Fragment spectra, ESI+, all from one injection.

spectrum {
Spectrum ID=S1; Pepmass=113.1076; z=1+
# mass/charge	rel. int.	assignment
54.0346	0.145	C3H4N+
56.0502	0.025
58.0659	0.032
60.0451	0.056
70.0657	0.170	C4H8N+
72.0814	0.038
83.0609	1.000	C4H7N2+
95.0608	0.044
96.0812	0.187	C6H10N+
113.1075	0.147	C6H13N2+ (precursor)
}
Ion C6H13N2+, likely [M+H]+ of C6H12N2; structure open. Estimated probability 0.96. tR 10.7 min.

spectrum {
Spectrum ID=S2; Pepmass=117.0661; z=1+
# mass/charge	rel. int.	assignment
56.0503	0.122	C3H6N+
58.0659	0.123	C3H8N+
59.0611	0.477	C2H7N2+
60.0451	0.263	C2H6NO+
72.0450	0.195	C3H6NO+
72.0816	0.277
75.0559	1.000	C2H7N2O+
76.0400	0.228	C2H6NO2+
85.0403	0.325	C3H5N2O+
117.0661	0.207	C4H9N2O2+ (precursor)
}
Ion C4H9N2O2+, likely [M+H]+ of C4H8N2O2; structure open. Estimated probability 0.91. tR 10.6 min.
Possible structures for C4H8N2O2 [M+H]+ (probability): CC(=O)NNC(C)=O (0.13) | N-Acetylglycinamide, CC(=O)NCC(N)=O (0.04) | none of these (0.83)

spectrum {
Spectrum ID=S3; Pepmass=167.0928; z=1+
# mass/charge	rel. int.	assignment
56.0503	0.048	C3H6N+
59.0611	0.060	C2H7N2+
83.0609	0.040
109.0764	0.143	C6H9N2+
111.0920	0.041	C6H11N2+
124.0871	0.065	C6H10N3+
125.0824	1.000	C5H9N4+
126.1027	0.055
150.1026	0.173
167.0923	0.130	C7H11N4O+ (precursor)
}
Ion C7H11N4O+, likely [M+H]+ of C7H10N4O; structure open. Likely class: Organonitrogen compounds. Estimated probability 0.91. tR 10.7 min.
Possible structures for C7H10N4O [M+H]+ (probability): CC(=O)Nc1nc(C)nc(C)n1 (in silico) (0.09) | CC(=O)Nc1nnc(C)c(C)n1 (in silico) (0.05) | N-(4-amino-2-methylpyrimidin-5-yl)acetamide, CC(=O)Nc1cnc(C)nc1N (0.04) | none of these (0.82)

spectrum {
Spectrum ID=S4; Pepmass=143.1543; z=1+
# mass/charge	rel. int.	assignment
56.0503	0.380	C3H6N+
59.0612	0.198	C2H7N2+
70.0659	0.175	C4H8N+
72.0815	0.604	C4H10N+
89.0298	0.152
90.0377	0.206
97.0765	0.208
100.0220	0.099
100.1124	1.000	C6H14N+
118.9677	0.247
}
Ion formula C8H19N2+; adduct and structure open. Estimated probability 0.99. tR 10.7 min.

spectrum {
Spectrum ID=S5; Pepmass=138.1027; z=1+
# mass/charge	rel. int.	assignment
56.0502	0.283	C3H6N+
70.0658	0.084	C4H8N+
80.0500	0.071	C5H6N+
83.0609	0.063	C4H7N2+
94.0656	0.049	C6H8N+
95.0608	0.117	C5H7N2+
97.0764	0.248	C5H9N2+
111.0919	0.056	C6H11N2+
121.0762	0.212	C7H9N2+
138.1026	1.000	C7H12N3+ (precursor)
}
Ion formula C7H12N3+; adduct and structure open. Estimated probability 1.00. tR 10.6 min.

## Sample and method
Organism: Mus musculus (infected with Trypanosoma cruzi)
MS platform: Q Exactive
Study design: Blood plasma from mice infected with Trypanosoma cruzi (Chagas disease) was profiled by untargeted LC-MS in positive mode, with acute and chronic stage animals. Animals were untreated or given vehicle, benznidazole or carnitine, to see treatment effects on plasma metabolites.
Extract: methanol (100%)
Method: polar C18, positive mode, Q Exactive
Run type: standard
Material: blood plasma
Study: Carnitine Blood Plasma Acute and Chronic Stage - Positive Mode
